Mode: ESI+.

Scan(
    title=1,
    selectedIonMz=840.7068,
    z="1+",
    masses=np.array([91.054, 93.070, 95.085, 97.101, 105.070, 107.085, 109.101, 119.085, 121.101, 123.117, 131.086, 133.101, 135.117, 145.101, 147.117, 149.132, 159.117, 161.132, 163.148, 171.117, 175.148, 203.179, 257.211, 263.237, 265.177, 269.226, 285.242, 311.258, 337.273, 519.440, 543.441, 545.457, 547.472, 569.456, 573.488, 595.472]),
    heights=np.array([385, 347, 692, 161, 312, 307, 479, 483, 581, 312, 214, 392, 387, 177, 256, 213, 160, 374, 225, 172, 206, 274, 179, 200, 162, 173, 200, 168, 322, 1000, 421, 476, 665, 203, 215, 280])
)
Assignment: Lipid: TG 50:6 (C53H90O6, [M+NH4]+). RT = 25.9 min.
Annotated peaks: 595.472 C39H63O4+ | 573.488 C37H65O4+ | 569.456 C37H61O4+ | 547.472 C35H63O4+ | 545.457 C35H61O4+ | 543.441 C35H59O4+ | 519.440 C33H59O4+ | 337.273 C21H37O3+ | 311.258 C19H35O3+ | 285.242 C17H33O3+ | 269.226 C20H29+ | 263.237 C18H31O+ | 257.211 C15H29O3+ | 203.179 C15H23+ | 175.148 C13H19+ | 171.117 C13H15+ | 163.148 C12H19+ | 161.132 C12H17+ | 159.117 C12H15+ | 149.132 C11H17+ | 147.117 C11H15+ | 145.101 C11H13+ | 135.117 C10H15+ | 133.101 C10H13+ | 131.086 C10H11+ | 123.117 C9H15+ | 121.101 C9H13+ | 119.085 C9H11+ | 109.101 C8H13+ | 107.085 C8H11+ | 105.070 C8H9+ | 97.101 C7H13+ | 95.085 C7H11+ | 93.070 C7H9+ | 91.054 C7H7+

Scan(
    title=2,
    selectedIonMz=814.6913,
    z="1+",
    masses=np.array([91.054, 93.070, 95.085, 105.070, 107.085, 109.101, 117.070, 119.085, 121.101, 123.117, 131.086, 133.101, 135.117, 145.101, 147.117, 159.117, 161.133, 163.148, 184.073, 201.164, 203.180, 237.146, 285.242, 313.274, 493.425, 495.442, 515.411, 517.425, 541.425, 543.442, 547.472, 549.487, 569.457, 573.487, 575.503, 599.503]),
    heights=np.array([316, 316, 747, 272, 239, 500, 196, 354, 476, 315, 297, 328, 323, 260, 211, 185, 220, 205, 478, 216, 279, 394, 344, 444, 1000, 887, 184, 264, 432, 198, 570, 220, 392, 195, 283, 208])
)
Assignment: triacylglycerol; TG 48:5; C51H88O6; [M+NH4]+. Sum composition; the individual chains are not resolved. RT = 25.9 min.
Annotated peaks: 599.503 C39H67O4+ | 575.503 C37H67O4+ | 573.487 C37H65O4+ | 569.457 C37H61O4+ | 549.487 C35H65O4+ | 547.472 C35H63O4+ | 543.442 C35H59O4+ | 541.425 C35H57O4+ | 517.425 C33H57O4+ | 515.411 C33H55O4+ | 495.442 C31H59O4+ | 493.425 C31H57O4+ | 313.274 C19H37O3+ | 285.242 C17H33O3+ | 203.180 C15H23+ | 201.164 C15H21+ | 163.148 C12H19+ | 161.133 C12H17+ | 159.117 C12H15+ | 147.117 C11H15+ | 145.101 C11H13+ | 135.117 C10H15+ | 133.101 C10H13+ | 131.086 C10H11+ | 123.117 C9H15+ | 121.101 C9H13+ | 119.085 C9H11+ | 117.070 C9H9+ | 109.101 C8H13+ | 107.085 C8H11+ | 105.070 C8H9+ | 95.085 C7H11+ | 93.070 C7H9+ | 91.054 C7H7+

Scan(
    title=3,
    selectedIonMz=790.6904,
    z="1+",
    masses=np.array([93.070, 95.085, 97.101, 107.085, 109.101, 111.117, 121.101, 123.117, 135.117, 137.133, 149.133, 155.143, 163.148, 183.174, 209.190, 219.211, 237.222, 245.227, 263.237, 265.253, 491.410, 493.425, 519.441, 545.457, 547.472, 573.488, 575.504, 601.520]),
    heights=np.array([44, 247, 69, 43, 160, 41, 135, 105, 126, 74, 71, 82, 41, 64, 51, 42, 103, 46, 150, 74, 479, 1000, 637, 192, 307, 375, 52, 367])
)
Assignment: Level 3: TG 46:3 | C49H88O6 | [M+NH4]+. Sum composition; the individual chains are not resolved. RT = 26.0 min.
Annotated peaks: 601.520 C39H69O4+ loss of C10H23NO2 | 575.504 C37H67O4+ | 573.488 C37H65O4+ | 547.472 C35H63O4+ | 545.457 C35H61O4+ | 519.441 C33H59O4+ | 493.425 C31H57O4+ | 491.410 C31H55O4+ | 265.253 C18H33O+ | 263.237 C18H31O+ | 245.227 C18H29+ | 237.222 C16H29O+ | 219.211 C16H27+ | 209.190 C14H25O+ | 183.174 C12H23O+ | 163.148 C12H19+ | 155.143 C10H19O+ | 149.133 C11H17+ | 137.133 C10H17+ | 135.117 C10H15+ | 123.117 C9H15+ | 121.101 C9H13+ | 111.117 C8H15+ | 109.101 C8H13+ | 107.085 C8H11+ | 97.101 C7H13+ | 95.085 C7H11+ | 93.070 C7H9+

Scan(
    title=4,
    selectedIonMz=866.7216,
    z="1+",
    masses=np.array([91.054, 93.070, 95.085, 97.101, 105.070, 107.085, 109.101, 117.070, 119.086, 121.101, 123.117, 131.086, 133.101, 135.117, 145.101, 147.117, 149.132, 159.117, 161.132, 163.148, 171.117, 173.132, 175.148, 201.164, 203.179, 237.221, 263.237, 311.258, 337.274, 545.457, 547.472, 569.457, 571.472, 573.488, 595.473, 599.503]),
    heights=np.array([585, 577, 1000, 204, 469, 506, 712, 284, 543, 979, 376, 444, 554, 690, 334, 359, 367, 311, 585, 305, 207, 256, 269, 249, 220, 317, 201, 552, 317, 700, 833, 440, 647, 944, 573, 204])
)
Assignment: Level 3: TG 52:7 | C55H92O6 | [M+NH4]+. RT = 26.0 min.
Annotated peaks: 599.503 C39H67O4+ | 595.473 C39H63O4+ | 573.488 C37H65O4+ | 571.472 C37H63O4+ | 569.457 C37H61O4+ | 547.472 C35H63O4+ | 545.457 C35H61O4+ | 337.274 C21H37O3+ | 311.258 C19H35O3+ | 263.237 C18H31O+ | 237.221 C16H29O+ | 203.179 C15H23+ | 201.164 C15H21+ | 175.148 C13H19+ | 173.132 C13H17+ | 171.117 C13H15+ | 163.148 C12H19+ | 161.132 C12H17+ | 159.117 C12H15+ | 149.132 C11H17+ | 147.117 C11H15+ | 145.101 C11H13+ | 135.117 C10H15+ | 133.101 C10H13+ | 131.086 C10H11+ | 123.117 C9H15+ | 121.101 C9H13+ | 119.086 C9H11+ | 117.070 C9H9+ | 109.101 C8H13+ | 107.085 C8H11+ | 105.070 C8H9+ | 97.101 C7H13+ | 95.085 C7H11+ | 93.070 C7H9+ | 91.054 C7H7+

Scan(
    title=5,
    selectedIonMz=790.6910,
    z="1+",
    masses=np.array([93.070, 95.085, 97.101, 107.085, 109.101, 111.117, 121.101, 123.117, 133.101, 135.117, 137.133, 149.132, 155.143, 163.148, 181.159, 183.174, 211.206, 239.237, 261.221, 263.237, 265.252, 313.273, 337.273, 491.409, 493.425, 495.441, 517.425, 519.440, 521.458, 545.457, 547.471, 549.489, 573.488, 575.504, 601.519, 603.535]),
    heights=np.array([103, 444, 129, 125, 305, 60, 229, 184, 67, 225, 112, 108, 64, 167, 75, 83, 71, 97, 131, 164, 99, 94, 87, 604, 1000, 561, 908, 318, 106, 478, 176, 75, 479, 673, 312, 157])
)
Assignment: triacylglycerol; TG 46:3; C49H88O6; [M+NH4]+. Only the total of carbons and double bonds is known. RT = 26.1 min.
Annotated peaks: 603.535 C39H71O4+ loss of C10H21NO2 | 601.519 C39H69O4+ loss of C10H23NO2 | 575.504 C37H67O4+ | 573.488 C37H65O4+ | 549.489 C35H65O4+ | 547.471 C35H63O4+ | 545.457 C35H61O4+ | 521.458 C33H61O4+ | 519.440 C33H59O4+ | 517.425 C33H57O4+ | 495.441 C31H59O4+ | 493.425 C31H57O4+ | 491.409 C31H55O4+ | 337.273 C21H37O3+ | 313.273 C19H37O3+ | 265.252 C18H33O+ | 263.237 C18H31O+ | 261.221 C18H29O+ | 239.237 C16H31O+ | 211.206 C14H27O+ | 183.174 C12H23O+ | 181.159 C12H21O+ | 163.148 C12H19+ | 155.143 C10H19O+ | 149.132 C11H17+ | 137.133 C10H17+ | 135.117 C10H15+ | 133.101 C10H13+ | 123.117 C9H15+ | 121.101 C9H13+ | 111.117 C8H15+ | 109.101 C8H13+ | 107.085 C8H11+ | 97.101 C7H13+ | 95.085 C7H11+ | 93.070 C7H9+

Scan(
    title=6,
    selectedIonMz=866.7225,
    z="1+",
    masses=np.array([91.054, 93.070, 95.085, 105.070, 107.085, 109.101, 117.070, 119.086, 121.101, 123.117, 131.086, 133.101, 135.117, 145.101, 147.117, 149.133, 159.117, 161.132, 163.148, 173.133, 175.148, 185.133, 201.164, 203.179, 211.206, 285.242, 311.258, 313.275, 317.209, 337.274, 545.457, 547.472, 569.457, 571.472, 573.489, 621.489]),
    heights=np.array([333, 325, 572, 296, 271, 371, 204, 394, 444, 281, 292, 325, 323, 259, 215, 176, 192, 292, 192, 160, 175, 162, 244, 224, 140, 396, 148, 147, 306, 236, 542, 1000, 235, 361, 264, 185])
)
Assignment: [M+NH4]+ of TG 52:7, C55H92O6 (rule-based lipid annotation). RT = 26.1 min.
Annotated peaks: 621.489 C41H65O4+ | 573.489 C37H65O4+ | 571.472 C37H63O4+ | 569.457 C37H61O4+ | 547.472 C35H63O4+ | 545.457 C35H61O4+ | 337.274 C21H37O3+ | 311.258 C19H35O3+ | 285.242 C17H33O3+ | 211.206 C14H27O+ | 203.179 C15H23+ | 201.164 C15H21+ | 185.133 C14H17+ | 175.148 C13H19+ | 173.133 C13H17+ | 163.148 C12H19+ | 161.132 C12H17+ | 159.117 C12H15+ | 149.133 C11H17+ | 147.117 C11H15+ | 145.101 C11H13+ | 135.117 C10H15+ | 133.101 C10H13+ | 131.086 C10H11+ | 123.117 C9H15+ | 121.101 C9H13+ | 119.086 C9H11+ | 117.070 C9H9+ | 109.101 C8H13+ | 107.085 C8H11+ | 105.070 C8H9+ | 95.085 C7H11+ | 93.070 C7H9+ | 91.054 C7H7+

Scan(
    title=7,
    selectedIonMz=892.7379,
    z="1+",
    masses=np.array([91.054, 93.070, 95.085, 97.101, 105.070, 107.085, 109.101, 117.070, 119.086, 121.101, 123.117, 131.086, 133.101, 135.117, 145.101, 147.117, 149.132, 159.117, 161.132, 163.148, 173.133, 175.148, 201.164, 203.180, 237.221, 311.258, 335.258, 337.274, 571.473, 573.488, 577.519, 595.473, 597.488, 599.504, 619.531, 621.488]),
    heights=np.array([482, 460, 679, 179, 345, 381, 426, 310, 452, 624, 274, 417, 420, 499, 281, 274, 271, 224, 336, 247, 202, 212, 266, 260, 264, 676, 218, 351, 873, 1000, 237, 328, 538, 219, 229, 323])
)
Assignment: [M+NH4]+ of TG 54:8, C57H94O6 (rule-based lipid annotation). RT = 26.1 min.
Annotated peaks: 621.488 C41H65O4+ | 619.531 C39H71O5+ | 599.504 C39H67O4+ | 597.488 C39H65O4+ | 595.473 C39H63O4+ | 577.519 C37H69O4+ | 573.488 C37H65O4+ | 571.473 C37H63O4+ | 337.274 C21H37O3+ | 335.258 C21H35O3+ | 311.258 C19H35O3+ | 237.221 C16H29O+ | 203.180 C15H23+ | 201.164 C15H21+ | 175.148 C13H19+ | 173.133 C13H17+ | 163.148 C12H19+ | 161.132 C12H17+ | 159.117 C12H15+ | 149.132 C11H17+ | 147.117 C11H15+ | 145.101 C11H13+ | 135.117 C10H15+ | 133.101 C10H13+ | 131.086 C10H11+ | 123.117 C9H15+ | 121.101 C9H13+ | 119.086 C9H11+ | 117.070 C9H9+ | 109.101 C8H13+ | 107.085 C8H11+ | 105.070 C8H9+ | 97.101 C7H13+ | 95.085 C7H11+ | 93.070 C7H9+ | 91.054 C7H7+

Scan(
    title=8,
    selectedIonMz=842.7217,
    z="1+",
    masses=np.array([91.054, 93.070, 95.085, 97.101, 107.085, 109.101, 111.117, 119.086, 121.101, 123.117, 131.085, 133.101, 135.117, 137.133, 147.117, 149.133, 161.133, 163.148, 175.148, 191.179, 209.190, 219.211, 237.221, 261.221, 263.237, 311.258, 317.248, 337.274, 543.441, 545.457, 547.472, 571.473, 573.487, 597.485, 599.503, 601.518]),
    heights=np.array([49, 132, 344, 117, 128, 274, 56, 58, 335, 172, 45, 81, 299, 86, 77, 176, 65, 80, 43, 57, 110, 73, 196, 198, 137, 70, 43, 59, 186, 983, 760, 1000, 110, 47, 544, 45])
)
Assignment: [M+NH4]+ of TG 50:5, C53H92O6 (rule-based lipid annotation). RT = 26.1 min.
Annotated peaks: 601.518 C39H69O4+ | 599.503 C39H67O4+ | 597.485 C39H65O4+ | 573.487 C37H65O4+ | 571.473 C37H63O4+ | 547.472 C35H63O4+ | 545.457 C35H61O4+ | 543.441 C35H59O4+ | 337.274 C21H37O3+ | 317.248 C21H33O2+ | 311.258 C19H35O3+ | 263.237 C18H31O+ | 261.221 C18H29O+ | 237.221 C16H29O+ | 219.211 C16H27+ | 209.190 C14H25O+ | 191.179 C14H23+ | 175.148 C13H19+ | 163.148 C12H19+ | 161.133 C12H17+ | 149.133 C11H17+ | 147.117 C11H15+ | 137.133 C10H17+ | 135.117 C10H15+ | 133.101 C10H13+ | 131.085 C10H11+ | 123.117 C9H15+ | 121.101 C9H13+ | 119.086 C9H11+ | 111.117 C8H15+ | 109.101 C8H13+ | 107.085 C8H11+ | 97.101 C7H13+ | 95.085 C7H11+ | 93.070 C7H9+ | 91.054 C7H7+

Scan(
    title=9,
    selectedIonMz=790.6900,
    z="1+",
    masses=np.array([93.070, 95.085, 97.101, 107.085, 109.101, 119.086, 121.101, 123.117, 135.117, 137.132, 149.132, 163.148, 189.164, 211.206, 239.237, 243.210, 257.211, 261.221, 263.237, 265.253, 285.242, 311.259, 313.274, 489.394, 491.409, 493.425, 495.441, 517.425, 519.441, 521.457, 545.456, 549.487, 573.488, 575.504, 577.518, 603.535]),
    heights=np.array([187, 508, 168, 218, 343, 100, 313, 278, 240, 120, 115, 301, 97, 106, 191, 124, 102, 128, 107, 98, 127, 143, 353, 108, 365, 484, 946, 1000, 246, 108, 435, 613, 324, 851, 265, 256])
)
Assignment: Lipid: TG 46:3 (C49H88O6, [M+NH4]+). RT = 26.2 min.
Annotated peaks: 603.535 C39H71O4+ loss of C10H21NO2 | 577.518 C37H69O4+ | 575.504 C37H67O4+ | 573.488 C37H65O4+ | 549.487 C35H65O4+ | 545.456 C35H61O4+ | 521.457 C33H61O4+ | 519.441 C33H59O4+ | 517.425 C33H57O4+ | 495.441 C31H59O4+ | 493.425 C31H57O4+ | 491.409 C31H55O4+ | 489.394 C31H53O4+ | 313.274 C19H37O3+ | 311.259 C19H35O3+ | 285.242 C17H33O3+ | 265.253 C18H33O+ | 263.237 C18H31O+ | 261.221 C18H29O+ | 257.211 C15H29O3+ | 243.210 C18H27+ | 239.237 C16H31O+ | 211.206 C14H27O+ | 189.164 C14H21+ | 163.148 C12H19+ | 149.132 C11H17+ | 137.132 C10H17+ | 135.117 C10H15+ | 123.117 C9H15+ | 121.101 C9H13+ | 119.086 C9H11+ | 109.101 C8H13+ | 107.085 C8H11+ | 97.101 C7H13+ | 95.085 C7H11+ | 93.070 C7H9+

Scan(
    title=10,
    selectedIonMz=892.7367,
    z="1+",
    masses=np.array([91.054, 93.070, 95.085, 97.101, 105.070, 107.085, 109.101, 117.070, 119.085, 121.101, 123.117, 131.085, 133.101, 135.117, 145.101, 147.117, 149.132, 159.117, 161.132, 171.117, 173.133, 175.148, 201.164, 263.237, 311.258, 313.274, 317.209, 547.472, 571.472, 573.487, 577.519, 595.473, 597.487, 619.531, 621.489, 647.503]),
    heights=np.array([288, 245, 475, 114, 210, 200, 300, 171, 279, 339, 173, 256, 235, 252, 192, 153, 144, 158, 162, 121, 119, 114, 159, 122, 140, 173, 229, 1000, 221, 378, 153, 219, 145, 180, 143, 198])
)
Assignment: Lipid: TG 54:8 (C57H94O6, [M+NH4]+). RT = 26.3 min.
Annotated peaks: 647.503 C43H67O4+ | 621.489 C41H65O4+ | 597.487 C39H65O4+ | 595.473 C39H63O4+ | 577.519 C37H69O4+ | 573.487 C37H65O4+ | 571.472 C37H63O4+ | 547.472 C35H63O4+ | 313.274 C19H37O3+ | 311.258 C19H35O3+ | 263.237 C18H31O+ | 201.164 C15H21+ | 175.148 C13H19+ | 173.133 C13H17+ | 171.117 C13H15+ | 161.132 C12H17+ | 159.117 C12H15+ | 149.132 C11H17+ | 147.117 C11H15+ | 145.101 C11H13+ | 135.117 C10H15+ | 133.101 C10H13+ | 131.085 C10H11+ | 123.117 C9H15+ | 121.101 C9H13+ | 119.085 C9H11+ | 117.070 C9H9+ | 109.101 C8H13+ | 107.085 C8H11+ | 105.070 C8H9+ | 97.101 C7H13+ | 95.085 C7H11+ | 93.070 C7H9+ | 91.054 C7H7+

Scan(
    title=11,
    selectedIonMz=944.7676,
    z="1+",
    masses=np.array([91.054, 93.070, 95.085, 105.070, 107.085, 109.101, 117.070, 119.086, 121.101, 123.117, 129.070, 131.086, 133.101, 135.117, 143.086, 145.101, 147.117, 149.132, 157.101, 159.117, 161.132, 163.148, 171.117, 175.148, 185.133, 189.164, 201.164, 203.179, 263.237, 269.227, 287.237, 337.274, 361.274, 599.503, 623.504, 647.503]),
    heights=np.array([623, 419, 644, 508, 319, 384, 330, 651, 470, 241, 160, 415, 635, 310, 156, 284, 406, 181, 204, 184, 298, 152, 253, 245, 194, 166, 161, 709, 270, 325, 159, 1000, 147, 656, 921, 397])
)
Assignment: Level 3: TG 58:10 | C61H98O6 | [M+NH4]+. Sum composition; the individual chains are not resolved. RT = 26.4 min.
Annotated peaks: 647.503 C43H67O4+ | 623.504 C41H67O4+ | 599.503 C39H67O4+ | 361.274 C23H37O3+ | 337.274 C21H37O3+ | 287.237 C20H31O+ | 269.227 C20H29+ | 263.237 C18H31O+ | 203.179 C15H23+ | 201.164 C15H21+ | 189.164 C14H21+ | 185.133 C14H17+ | 175.148 C13H19+ | 171.117 C13H15+ | 163.148 C12H19+ | 161.132 C12H17+ | 159.117 C12H15+ | 157.101 C12H13+ | 149.132 C11H17+ | 147.117 C11H15+ | 145.101 C11H13+ | 143.086 C11H11+ | 135.117 C10H15+ | 133.101 C10H13+ | 131.086 C10H11+ | 129.070 C10H9+ | 123.117 C9H15+ | 121.101 C9H13+ | 119.086 C9H11+ | 117.070 C9H9+ | 109.101 C8H13+ | 107.085 C8H11+ | 105.070 C8H9+ | 95.085 C7H11+ | 93.070 C7H9+ | 91.054 C7H7+

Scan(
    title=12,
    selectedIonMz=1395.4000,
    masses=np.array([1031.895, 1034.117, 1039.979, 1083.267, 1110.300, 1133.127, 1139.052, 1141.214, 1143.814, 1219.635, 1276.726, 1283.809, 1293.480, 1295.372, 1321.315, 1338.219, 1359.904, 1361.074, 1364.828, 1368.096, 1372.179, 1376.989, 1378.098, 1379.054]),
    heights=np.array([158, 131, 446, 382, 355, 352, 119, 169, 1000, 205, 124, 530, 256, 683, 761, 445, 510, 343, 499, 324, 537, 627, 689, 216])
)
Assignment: Not annotated. RT = 26.4 min

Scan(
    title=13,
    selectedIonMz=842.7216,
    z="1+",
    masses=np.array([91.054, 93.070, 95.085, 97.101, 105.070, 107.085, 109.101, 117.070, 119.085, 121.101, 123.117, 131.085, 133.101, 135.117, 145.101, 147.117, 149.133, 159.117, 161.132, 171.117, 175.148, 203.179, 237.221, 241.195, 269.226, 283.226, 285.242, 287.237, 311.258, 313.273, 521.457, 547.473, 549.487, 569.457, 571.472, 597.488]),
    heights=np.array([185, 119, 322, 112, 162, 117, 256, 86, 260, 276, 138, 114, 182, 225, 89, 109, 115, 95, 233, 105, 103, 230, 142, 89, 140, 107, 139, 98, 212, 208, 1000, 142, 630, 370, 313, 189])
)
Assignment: Lipid: TG 50:5 (C53H92O6, [M+NH4]+). RT = 26.4 min.
Annotated peaks: 597.488 C39H65O4+ | 571.472 C37H63O4+ | 569.457 C37H61O4+ | 549.487 C35H65O4+ | 547.473 C35H63O4+ | 521.457 C33H61O4+ | 313.273 C19H37O3+ | 311.258 C19H35O3+ | 287.237 C20H31O+ | 285.242 C17H33O3+ | 283.226 C17H31O3+ | 269.226 C20H29+ | 241.195 C18H25+ | 237.221 C16H29O+ | 203.179 C15H23+ | 175.148 C13H19+ | 171.117 C13H15+ | 161.132 C12H17+ | 159.117 C12H15+ | 149.133 C11H17+ | 147.117 C11H15+ | 145.101 C11H13+ | 135.117 C10H15+ | 133.101 C10H13+ | 131.085 C10H11+ | 123.117 C9H15+ | 121.101 C9H13+ | 119.085 C9H11+ | 117.070 C9H9+ | 109.101 C8H13+ | 107.085 C8H11+ | 105.070 C8H9+ | 97.101 C7H13+ | 95.085 C7H11+ | 93.070 C7H9+ | 91.054 C7H7+

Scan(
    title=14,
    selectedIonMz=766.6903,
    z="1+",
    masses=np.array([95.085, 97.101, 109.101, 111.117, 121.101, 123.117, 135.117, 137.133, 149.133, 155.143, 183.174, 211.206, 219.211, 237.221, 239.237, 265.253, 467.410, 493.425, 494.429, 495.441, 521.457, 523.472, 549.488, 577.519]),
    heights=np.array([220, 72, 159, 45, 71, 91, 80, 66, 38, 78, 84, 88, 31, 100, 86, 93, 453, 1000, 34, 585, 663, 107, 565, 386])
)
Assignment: Level 3: TG 44:1 | C47H88O6 | [M+NH4]+. RT = 26.5 min.
Annotated peaks: 577.519 C37H69O4+ loss of C10H23NO2 | 549.488 C35H65O4+ | 523.472 C33H63O4+ | 521.457 C33H61O4+ | 495.441 C31H59O4+ | 493.425 C31H57O4+ | 467.410 C29H55O4+ | 265.253 C18H33O+ | 239.237 C16H31O+ | 237.221 C16H29O+ | 211.206 C14H27O+ | 183.174 C12H23O+ | 155.143 C10H19O+ | 137.133 C10H17+ | 135.117 C10H15+ | 123.117 C9H15+ | 121.101 C9H13+ | 111.117 C8H15+ | 109.101 C8H13+ | 97.101 C7H13+ | 95.085 C7H11+

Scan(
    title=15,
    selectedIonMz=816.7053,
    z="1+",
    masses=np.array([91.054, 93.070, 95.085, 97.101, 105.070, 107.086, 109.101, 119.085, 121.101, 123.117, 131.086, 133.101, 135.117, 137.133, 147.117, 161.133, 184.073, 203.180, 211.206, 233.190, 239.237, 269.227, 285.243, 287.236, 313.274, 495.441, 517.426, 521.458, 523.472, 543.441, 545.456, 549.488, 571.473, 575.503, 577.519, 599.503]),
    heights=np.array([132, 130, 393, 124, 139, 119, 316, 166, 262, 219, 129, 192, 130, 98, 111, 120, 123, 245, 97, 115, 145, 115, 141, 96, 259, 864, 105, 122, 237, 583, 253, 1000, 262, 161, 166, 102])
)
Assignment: Level 3: TG 48:4 | C51H90O6 | [M+NH4]+. Only the total of carbons and double bonds is known. RT = 26.5 min.
Annotated peaks: 599.503 C39H67O4+ | 577.519 C37H69O4+ | 575.503 C37H67O4+ | 571.473 C37H63O4+ | 549.488 C35H65O4+ | 545.456 C35H61O4+ | 543.441 C35H59O4+ | 523.472 C33H63O4+ | 521.458 C33H61O4+ | 517.426 C33H57O4+ | 495.441 C31H59O4+ | 313.274 C19H37O3+ | 287.236 C20H31O+ | 239.237 C16H31O+ | 233.190 C16H25O+ | 211.206 C14H27O+ | 203.180 C15H23+ | 161.133 C12H17+ | 147.117 C11H15+ | 137.133 C10H17+ | 135.117 C10H15+ | 133.101 C10H13+ | 131.086 C10H11+ | 123.117 C9H15+ | 121.101 C9H13+ | 119.085 C9H11+ | 109.101 C8H13+ | 107.086 C8H11+ | 105.070 C8H9+ | 97.101 C7H13+ | 95.085 C7H11+ | 93.070 C7H9+ | 91.054 C7H7+

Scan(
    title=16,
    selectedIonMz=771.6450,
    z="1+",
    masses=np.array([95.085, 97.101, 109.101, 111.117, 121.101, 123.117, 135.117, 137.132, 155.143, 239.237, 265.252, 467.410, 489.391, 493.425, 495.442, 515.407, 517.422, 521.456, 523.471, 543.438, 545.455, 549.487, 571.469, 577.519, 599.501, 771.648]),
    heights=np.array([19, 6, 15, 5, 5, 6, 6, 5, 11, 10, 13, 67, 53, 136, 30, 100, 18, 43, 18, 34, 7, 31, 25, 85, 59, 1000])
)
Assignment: Likely formula C47H88O6 ([M+Na]+, ion C47H88NaO6+). Class: Glycerolipids. Confidence 0.97. RT = 26.5 min.
Annotated peaks: 771.648 C47H88NaO6+ (precursor) | 599.501 C37H68NaO4+ loss of C10H20O2 | 571.469 C35H64NaO4+ | 549.487 C35H65O4+ | 543.438 C33H60NaO4+ | 521.456 C33H61O4+ | 517.422 C31H58NaO4+ | 515.407 C31H56NaO4+ | 495.442 C31H59O4+ | 493.425 C31H57O4+ | 489.391 C29H54NaO4+ | 467.410 C29H55O4+ | 265.252 C18H33O+ | 239.237 C16H31O+ | 155.143 C10H19O+ | 135.117 C10H15+ | 123.117 C9H15+ | 109.101 C8H13+ | 97.101 C7H13+ | 95.085 C7H11+

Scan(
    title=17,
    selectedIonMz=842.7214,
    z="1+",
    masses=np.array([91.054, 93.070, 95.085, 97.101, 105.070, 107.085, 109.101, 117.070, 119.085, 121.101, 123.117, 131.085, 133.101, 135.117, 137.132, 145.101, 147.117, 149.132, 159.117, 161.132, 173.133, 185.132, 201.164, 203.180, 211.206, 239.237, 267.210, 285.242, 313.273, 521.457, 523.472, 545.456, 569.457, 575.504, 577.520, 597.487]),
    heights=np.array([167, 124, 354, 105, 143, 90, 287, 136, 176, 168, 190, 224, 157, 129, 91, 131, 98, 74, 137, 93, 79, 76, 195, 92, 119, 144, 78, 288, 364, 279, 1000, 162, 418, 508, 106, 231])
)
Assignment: Level 3: TG 50:5 | C53H92O6 | [M+NH4]+. RT = 26.6 min.
Annotated peaks: 597.487 C39H65O4+ | 577.520 C37H69O4+ | 575.504 C37H67O4+ | 569.457 C37H61O4+ | 545.456 C35H61O4+ | 523.472 C33H63O4+ | 521.457 C33H61O4+ | 313.273 C19H37O3+ | 285.242 C17H33O3+ | 267.210 C20H27+ | 239.237 C16H31O+ | 211.206 C14H27O+ | 203.180 C15H23+ | 201.164 C15H21+ | 185.132 C14H17+ | 173.133 C13H17+ | 161.132 C12H17+ | 159.117 C12H15+ | 149.132 C11H17+ | 147.117 C11H15+ | 145.101 C11H13+ | 137.132 C10H17+ | 135.117 C10H15+ | 133.101 C10H13+ | 131.085 C10H11+ | 123.117 C9H15+ | 121.101 C9H13+ | 119.085 C9H11+ | 117.070 C9H9+ | 109.101 C8H13+ | 107.085 C8H11+ | 105.070 C8H9+ | 97.101 C7H13+ | 95.085 C7H11+ | 93.070 C7H9+ | 91.054 C7H7+

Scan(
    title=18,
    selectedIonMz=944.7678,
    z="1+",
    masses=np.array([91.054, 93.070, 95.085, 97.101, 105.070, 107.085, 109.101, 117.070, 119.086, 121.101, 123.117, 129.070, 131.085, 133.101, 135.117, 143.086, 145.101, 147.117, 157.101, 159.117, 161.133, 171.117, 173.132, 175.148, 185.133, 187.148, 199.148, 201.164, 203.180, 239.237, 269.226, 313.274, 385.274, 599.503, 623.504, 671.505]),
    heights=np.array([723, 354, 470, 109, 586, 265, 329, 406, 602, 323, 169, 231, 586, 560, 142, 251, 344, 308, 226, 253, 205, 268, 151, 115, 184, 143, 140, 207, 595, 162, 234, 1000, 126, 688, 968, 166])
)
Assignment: triacylglycerol; TG 58:10; C61H98O6; [M+NH4]+. RT = 26.7 min.
Annotated peaks: 671.505 C45H67O4+ | 623.504 C41H67O4+ | 599.503 C39H67O4+ | 385.274 C25H37O3+ | 313.274 C19H37O3+ | 269.226 C20H29+ | 239.237 C16H31O+ | 203.180 C15H23+ | 201.164 C15H21+ | 199.148 C15H19+ | 187.148 C14H19+ | 185.133 C14H17+ | 175.148 C13H19+ | 173.132 C13H17+ | 171.117 C13H15+ | 161.133 C12H17+ | 159.117 C12H15+ | 157.101 C12H13+ | 147.117 C11H15+ | 145.101 C11H13+ | 143.086 C11H11+ | 135.117 C10H15+ | 133.101 C10H13+ | 131.085 C10H11+ | 129.070 C10H9+ | 123.117 C9H15+ | 121.101 C9H13+ | 119.086 C9H11+ | 117.070 C9H9+ | 109.101 C8H13+ | 107.085 C8H11+ | 105.070 C8H9+ | 97.101 C7H13+ | 95.085 C7H11+ | 93.070 C7H9+ | 91.054 C7H7+

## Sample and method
Sample origin: Homo sapiens
Instrument: LTQ Velos ETD
Sample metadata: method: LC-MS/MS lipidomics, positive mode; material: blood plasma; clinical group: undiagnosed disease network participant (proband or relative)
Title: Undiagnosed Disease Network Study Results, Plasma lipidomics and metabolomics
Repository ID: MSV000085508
